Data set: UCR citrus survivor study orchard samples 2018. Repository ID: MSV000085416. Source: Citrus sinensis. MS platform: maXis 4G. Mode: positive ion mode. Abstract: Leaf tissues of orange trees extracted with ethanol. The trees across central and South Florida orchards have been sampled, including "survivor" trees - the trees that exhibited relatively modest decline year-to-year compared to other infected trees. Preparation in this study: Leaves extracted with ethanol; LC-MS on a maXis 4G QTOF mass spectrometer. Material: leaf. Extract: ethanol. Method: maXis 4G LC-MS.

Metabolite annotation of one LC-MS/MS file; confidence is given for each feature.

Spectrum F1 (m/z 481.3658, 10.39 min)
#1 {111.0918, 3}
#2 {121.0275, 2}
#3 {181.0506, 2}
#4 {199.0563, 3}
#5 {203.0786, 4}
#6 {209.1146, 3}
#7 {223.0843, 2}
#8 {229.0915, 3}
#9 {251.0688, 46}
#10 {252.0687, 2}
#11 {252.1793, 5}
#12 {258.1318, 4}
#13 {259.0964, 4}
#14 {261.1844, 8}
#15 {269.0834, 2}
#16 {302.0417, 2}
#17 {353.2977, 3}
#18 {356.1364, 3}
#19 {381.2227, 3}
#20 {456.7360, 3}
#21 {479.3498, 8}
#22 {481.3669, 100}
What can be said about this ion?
No confident match or formula.

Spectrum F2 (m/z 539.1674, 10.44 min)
#1 {81.0700, 3}
#2 {107.0843, 3}
#3 {109.0264, 3}
#4 {168.0915, 3}
#5 {229.0879, 3}
#6 {244.0649, 3}
#7 {250.0804, 2}
#8 {250.1571, 7}
#9 {272.0524, 8}
#10 {280.1381, 4}
#11 {281.0790, 100} C15H14NaO4+
#12 {282.0836, 22}
#13 {282.2769, 3}
#14 {284.2900, 3}
#15 {299.0908, 24} C17H15O5+
#16 {300.0895, 6}
#17 {378.1996, 3}
#18 {391.2083, 2}
#19 {481.1619, 3}
#20 {522.2504, 3}
#21 {536.4510, 3}
#22 {537.2743, 3}
Best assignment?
Composition C30H28NaO8+; not identified further. Estimated probability 0.99.

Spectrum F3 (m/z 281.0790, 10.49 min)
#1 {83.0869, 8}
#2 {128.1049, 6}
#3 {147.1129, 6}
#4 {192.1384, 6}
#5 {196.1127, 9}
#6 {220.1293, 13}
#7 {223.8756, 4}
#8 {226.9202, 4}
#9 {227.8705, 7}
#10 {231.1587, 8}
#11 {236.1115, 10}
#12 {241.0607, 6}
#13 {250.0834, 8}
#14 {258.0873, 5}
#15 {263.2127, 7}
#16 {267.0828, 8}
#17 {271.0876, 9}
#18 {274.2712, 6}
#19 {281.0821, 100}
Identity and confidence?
No confident match or formula.

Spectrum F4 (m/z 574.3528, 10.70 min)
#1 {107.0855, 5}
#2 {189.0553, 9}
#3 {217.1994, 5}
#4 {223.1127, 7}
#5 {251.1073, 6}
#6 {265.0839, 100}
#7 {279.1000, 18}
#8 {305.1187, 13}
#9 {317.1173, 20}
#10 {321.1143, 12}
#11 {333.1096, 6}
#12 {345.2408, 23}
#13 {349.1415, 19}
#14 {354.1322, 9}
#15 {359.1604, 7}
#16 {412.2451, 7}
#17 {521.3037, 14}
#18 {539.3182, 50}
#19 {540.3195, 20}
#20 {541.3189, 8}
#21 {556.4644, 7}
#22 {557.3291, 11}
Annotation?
Unassigned.

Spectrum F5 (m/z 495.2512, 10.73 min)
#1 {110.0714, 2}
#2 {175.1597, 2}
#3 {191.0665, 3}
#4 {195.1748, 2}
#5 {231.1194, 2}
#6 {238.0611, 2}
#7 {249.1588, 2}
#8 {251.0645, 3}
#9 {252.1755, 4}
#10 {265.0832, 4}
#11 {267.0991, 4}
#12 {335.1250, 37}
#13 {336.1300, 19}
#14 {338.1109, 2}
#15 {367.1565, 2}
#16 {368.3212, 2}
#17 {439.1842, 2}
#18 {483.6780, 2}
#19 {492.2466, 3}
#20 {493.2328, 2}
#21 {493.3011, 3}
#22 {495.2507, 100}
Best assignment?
No confident match or formula.

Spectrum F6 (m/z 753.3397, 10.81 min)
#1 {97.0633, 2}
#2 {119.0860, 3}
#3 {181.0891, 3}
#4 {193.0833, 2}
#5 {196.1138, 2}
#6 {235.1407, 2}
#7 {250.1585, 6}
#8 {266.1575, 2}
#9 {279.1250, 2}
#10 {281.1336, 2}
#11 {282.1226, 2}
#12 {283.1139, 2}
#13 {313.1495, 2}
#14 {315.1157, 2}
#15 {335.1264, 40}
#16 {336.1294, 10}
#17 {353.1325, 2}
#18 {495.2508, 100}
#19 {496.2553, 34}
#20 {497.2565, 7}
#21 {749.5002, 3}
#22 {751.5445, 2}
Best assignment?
Unassigned.

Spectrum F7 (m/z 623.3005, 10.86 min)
#1 {175.0394, 5} C10H7O3+
#2 {189.0538, 10}
#3 {243.1005, 21}
#4 {245.0812, 100} C14H13O4+
#5 {246.0841, 22}
#6 {253.0864, 10} C16H13O3+
#7 {257.0808, 37} C15H13O4+
#8 {258.0847, 10}
#9 {271.0979, 6}
#10 {313.1436, 65} C19H21O4+
#11 {314.1477, 12}
#12 {325.1440, 11} C20H21O4+
#13 {381.2070, 24} C24H29O4+
#14 {382.2114, 6}
#15 {431.1120, 21} C25H19O7+
#16 {432.1175, 6}
#17 {499.1755, 9} C30H27O7+
#18 {555.2385, 93} C34H35O7+ loss of C5H8
#19 {556.2429, 39}
#20 {557.2499, 8}
#21 {567.2388, 14} C35H35O7+ loss of C4H8
#22 {623.2987, 29} precursor
Annotation?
C39H43O7+; most likely C39H42O7 as [M+H]+. No structure assigned. Estimated probability 0.94.

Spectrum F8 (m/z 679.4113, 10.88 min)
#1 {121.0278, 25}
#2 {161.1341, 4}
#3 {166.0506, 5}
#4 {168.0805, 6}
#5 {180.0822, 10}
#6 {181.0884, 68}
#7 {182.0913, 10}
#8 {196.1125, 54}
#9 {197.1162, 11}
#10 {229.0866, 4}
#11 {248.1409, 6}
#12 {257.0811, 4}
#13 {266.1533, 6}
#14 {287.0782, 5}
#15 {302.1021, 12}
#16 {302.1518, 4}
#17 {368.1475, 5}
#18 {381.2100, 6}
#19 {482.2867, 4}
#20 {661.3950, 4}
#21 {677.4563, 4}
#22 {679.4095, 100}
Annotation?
Unassigned.

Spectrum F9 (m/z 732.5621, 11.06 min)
#1 {119.0848, 4}
#2 {121.1011, 3}
#3 {133.1009, 3}
#4 {245.2284, 5}
#5 {250.2537, 3}
#6 {262.2536, 31} C18H32N+
#7 {263.2430, 6}
#8 {272.2605, 6}
#9 {280.2639, 24} C18H34NO+
#10 {281.2683, 5}
#11 {298.2750, 15} C18H36NO2+
#12 {316.2843, 4}
#13 {471.2540, 4}
#14 {472.2533, 3}
#15 {534.4891, 6} C34H64NO3+
#16 {535.4962, 4}
#17 {552.4989, 44} C34H66NO4+
#18 {553.5049, 15}
#19 {554.5043, 3}
#20 {570.5103, 100} C34H68NO5+
#21 {571.5129, 44}
#22 {572.5171, 8}
Annotation?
C40H78NO10+; most likely C40H77NO10 as [M+H]+. No structure assigned. Likely class: Sphingolipids. Estimated probability 0.97.

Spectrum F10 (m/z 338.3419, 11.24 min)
#1 {81.0705, 4} C6H9+
#2 {83.0853, 7} C6H11+
#3 {95.0867, 4}
#4 {97.0637, 3}
#5 {97.1010, 11} C7H13+
#6 {100.0758, 3} C5H10NO+
#7 {109.1009, 4} C8H13+
#8 {111.0793, 4}
#9 {111.1159, 6}
#10 {114.0911, 3} C6H12NO+
#11 {121.1026, 5}
#12 {125.1325, 3} C9H17+
#13 {128.1056, 4}
#14 {135.1181, 5}
#15 {149.1310, 3}
#16 {156.1375, 4} C9H18NO+
#17 {163.1484, 4} C12H19+
#18 {170.1520, 3}
#19 {303.3051, 6} C22H39+ loss of H2O + NH3
#20 {321.3155, 18} C22H41O+ loss of NH3
#21 {322.3222, 5}
#22 {338.3416, 100} precursor
What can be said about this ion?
C22H44NO+; most likely C22H43NO as [M+H]+. No structure assigned. Likely class: Fatty Acyls. Estimated probability 0.97.

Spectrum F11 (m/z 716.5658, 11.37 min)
#1 {121.0288, 7} C7H5O2+
#2 {245.0818, 7} C14H13O4+
#3 {245.2261, 7} C18H29+
#4 {250.2508, 14}
#5 {251.2610, 6}
#6 {256.2682, 7}
#7 {262.2522, 92} C18H32N+
#8 {263.2571, 26}
#9 {280.2639, 29} C18H34NO+
#10 {298.2717, 25}
#11 {313.1417, 7}
#12 {316.2867, 11}
#13 {516.4766, 16}
#14 {534.4907, 42} C34H64NO3+
#15 {535.4912, 22}
#16 {536.5045, 30} C34H66NO3+
#17 {537.5076, 12}
#18 {554.5132, 100} C34H68NO4+
#19 {555.5201, 35}
#20 {696.5386, 56}
#21 {697.5416, 20}
#22 {713.5033, 6}
Best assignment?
C40H78NO9+; most likely C40H77NO9 as [M+H]+. No structure assigned. Estimated probability 0.92.

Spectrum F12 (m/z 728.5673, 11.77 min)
#1 {121.1017, 4}
#2 {259.2425, 8} C19H31+
#3 {264.2696, 12} C18H34N+
#4 {272.2600, 4}
#5 {276.2692, 100} C19H34N+
#6 {277.2729, 19}
#7 {294.2809, 12}
#8 {295.2837, 4}
#9 {467.3880, 3}
#10 {530.4946, 22} C35H64NO2+
#11 {531.4982, 16} C32H67O5+
#12 {532.5041, 4}
#13 {548.5044, 53} C35H66NO3+
#14 {549.5079, 21}
#15 {550.5116, 5}
#16 {566.5104, 3}
#17 {599.5047, 19} C39H67O4+
#18 {600.5082, 9}
#19 {601.5217, 3}
#20 {710.5593, 66} C41H76NO8+ loss of H2O
#21 {711.5605, 34}
#22 {712.5623, 6}
Identity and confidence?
Lipid HexCer 35:2;O3 (C41H77NO9, [M+H]+); chains and positions are not fixed. Estimated probability 0.97.

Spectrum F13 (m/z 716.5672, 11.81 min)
#1 {109.1033, 7}
#2 {121.1002, 9}
#3 {123.0412, 9}
#4 {135.1183, 7}
#5 {137.1317, 6} C10H17+
#6 {145.1017, 6} C11H13+
#7 {148.9967, 15}
#8 {166.0511, 9}
#9 {259.0970, 29} C15H15O4+
#10 {262.2528, 7} C18H32N+
#11 {264.2682, 16} C18H34N+
#12 {282.2786, 16} C18H36NO+
#13 {283.2816, 7}
#14 {381.2179, 8}
#15 {536.5047, 55} C34H66NO3+
#16 {537.5103, 35}
#17 {554.5147, 100} C34H68NO4+
#18 {555.5182, 50}
#19 {556.5239, 14}
#20 {573.4843, 7}
#21 {697.5506, 7}
#22 {713.5197, 10}
What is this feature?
Lipid HexCer 34:0;O4 (C40H79NO10, [M+H-H2O]+); chains and positions are not fixed. Estimated probability 0.90.

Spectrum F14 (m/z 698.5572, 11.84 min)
#1 {121.1000, 4}
#2 {250.2543, 7}
#3 {256.2646, 4}
#4 {262.2536, 100} C18H32N+
#5 {263.2572, 21}
#6 {264.2618, 3}
#7 {280.2647, 13} C18H34NO+
#8 {281.2707, 3}
#9 {313.2766, 3}
#10 {500.4857, 12}
#11 {501.4872, 5}
#12 {502.4984, 3}
#13 {518.4953, 63} C34H64NO2+
#14 {519.4999, 23}
#15 {520.4957, 4}
#16 {573.4875, 24} C37H65O4+
#17 {574.4922, 7}
#18 {575.5016, 6}
#19 {680.5459, 69} C40H74NO7+ loss of H2O
#20 {681.5511, 32}
#21 {682.5547, 8}
#22 {695.4865, 6}
What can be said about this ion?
C40H76NO8+; most likely C40H75NO8 as [M+H]+. No structure assigned. Likely class: Sphingolipids. Estimated probability 0.96.

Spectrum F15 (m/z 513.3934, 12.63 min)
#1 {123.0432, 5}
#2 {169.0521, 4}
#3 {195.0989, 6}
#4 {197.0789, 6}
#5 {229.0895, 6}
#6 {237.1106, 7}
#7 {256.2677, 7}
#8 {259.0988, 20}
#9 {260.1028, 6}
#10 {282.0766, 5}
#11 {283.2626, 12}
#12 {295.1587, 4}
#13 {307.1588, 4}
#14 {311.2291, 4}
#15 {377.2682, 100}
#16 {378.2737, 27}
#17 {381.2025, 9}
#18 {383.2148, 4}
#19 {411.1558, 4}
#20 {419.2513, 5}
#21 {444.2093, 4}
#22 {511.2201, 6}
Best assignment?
Unassigned.

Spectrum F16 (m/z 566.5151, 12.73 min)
#1 {264.2713, 20}
#2 {276.2688, 100} C19H34N+
#3 {277.2737, 28}
#4 {281.2976, 15}
#5 {282.2802, 76} C18H36NO+
#6 {283.2815, 15}
#7 {294.2790, 13} C19H36NO+
#8 {295.2844, 6}
#9 {299.3031, 11}
#10 {309.3291, 27}
#11 {310.3121, 75}
#12 {311.3116, 7}
#13 {327.3328, 8}
#14 {463.3531, 24}
#15 {518.5009, 7}
#16 {519.5020, 8}
#17 {530.4948, 39} C35H64NO2+ loss of 2 H2O
#18 {531.4960, 13}
#19 {548.5049, 89} C35H66NO3+ loss of H2O
#20 {549.5073, 45}
#21 {550.5103, 9}
#22 {564.6120, 8}
What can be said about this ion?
C35H68NO4+; most likely C35H67NO4 as [M+H]+. No structure assigned. Estimated probability 0.98.
